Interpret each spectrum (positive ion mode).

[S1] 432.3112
x:83.086 i:21 label:C6H11+
x:95.086 i:13 label:C7H11+
x:107.086 i:15 label:C8H11+
x:109.101 i:19 label:C8H13+
x:111.081 i:24 label:C7H11O+
x:119.086 i:34 label:C9H11+
x:121.101 i:12 label:C9H13+
x:125.096 i:13 label:C8H13O+
x:135.081 i:12 label:C9H11O+
x:139.076 i:14 label:C8H11O2+
x:143.070 i:14 label:C7H11O3+
x:147.081 i:12 label:C10H11O+
x:157.086 i:13 label:C8H13O3+
x:179.143 i:14 label:C12H19O+
x:189.112 i:53 label:C9H17O4+
x:396.290 i:18 label:C26H38NO2+ (2 H2O lost)
x:414.301 i:100 label:C26H40NO3+ (H2O lost)
x:432.311 i:80 label:C26H42NO4+ precursor
-> Composition C26H42NO4+; not identified further. (p = 1.00). Observed at 670 s.

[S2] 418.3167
x:81.070 i:6 label:C6H9+
x:83.049 i:14 label:C5H7O+
x:95.086 i:7 label:C7H11+
x:97.065 i:9 label:C6H9O+
x:101.060 i:16 label:C5H9O2+
x:109.101 i:10 label:C8H13+
x:111.044 i:100 label:C6H7O2+
x:115.076 i:52 label:C6H11O2+
x:121.101 i:6 label:C9H13+
x:129.055 i:48 label:C6H9O3+
x:143.070 i:71 label:C7H11O3+
x:147.065 i:8 label:C6H11O4+
x:161.081 i:78 label:C7H13O4+
x:191.180 i:8 label:C14H23+
x:201.149 i:19 label:C11H21O3+
x:209.191 i:9 label:C14H25O+
x:241.217 i:11 label:C15H29O2+ (C7H15NO4 lost)
x:337.238 i:5 label:C20H33O4+ (C2H11NO2 lost)
-> Ion C22H44NO6+, likely [M+NH4]+ of C22H40O6; structure open. Class: Fatty Acyls. (p = 0.99). Observed at 667 s.

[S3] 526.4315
x:76.040 i:3
x:83.086 i:4 label:C6H11+
x:85.101 i:14 label:C6H13+
x:89.060 i:100
x:97.101 i:4 label:C7H13+
x:111.117 i:3
x:117.091 i:4 label:C6H13O2+
x:121.101 i:3
x:133.086 i:60
x:177.112 i:18
x:221.139 i:4
x:239.149 i:3
x:271.263 i:5 label:C17H35O2+
x:315.289 i:4
x:327.202 i:16 label:C14H31O8+ (C13H29N lost)
x:447.348 i:4
x:509.405 i:16 label:C27H57O8+ (NH3 lost)
-> Ion C27H60NO8+, likely [M+NH4]+ of C27H56O8; structure open. Class: Organooxygen compounds. (p = 0.96). Observed at 666 s.
Candidates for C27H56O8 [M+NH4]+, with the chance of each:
  19% CCCCCCCCCCCCCOCCOCCOCCOCCOCCOCCOCCO
  10% CCCCCCCCCCCC(C)OCCOCCOCCOCCOCCOCCOCCO (in silico)
  71% none of these

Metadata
Source given for the study: environmental samples
Acquired on: Q-Exactive
Preparation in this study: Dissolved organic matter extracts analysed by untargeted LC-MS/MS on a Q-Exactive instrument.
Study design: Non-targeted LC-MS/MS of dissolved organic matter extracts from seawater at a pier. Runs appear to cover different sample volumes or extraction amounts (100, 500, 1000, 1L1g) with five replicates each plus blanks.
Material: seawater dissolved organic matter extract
Method: Q-Exactive LC-MS/MS
Project: DOM Scripps Pier - 02162016
Tags: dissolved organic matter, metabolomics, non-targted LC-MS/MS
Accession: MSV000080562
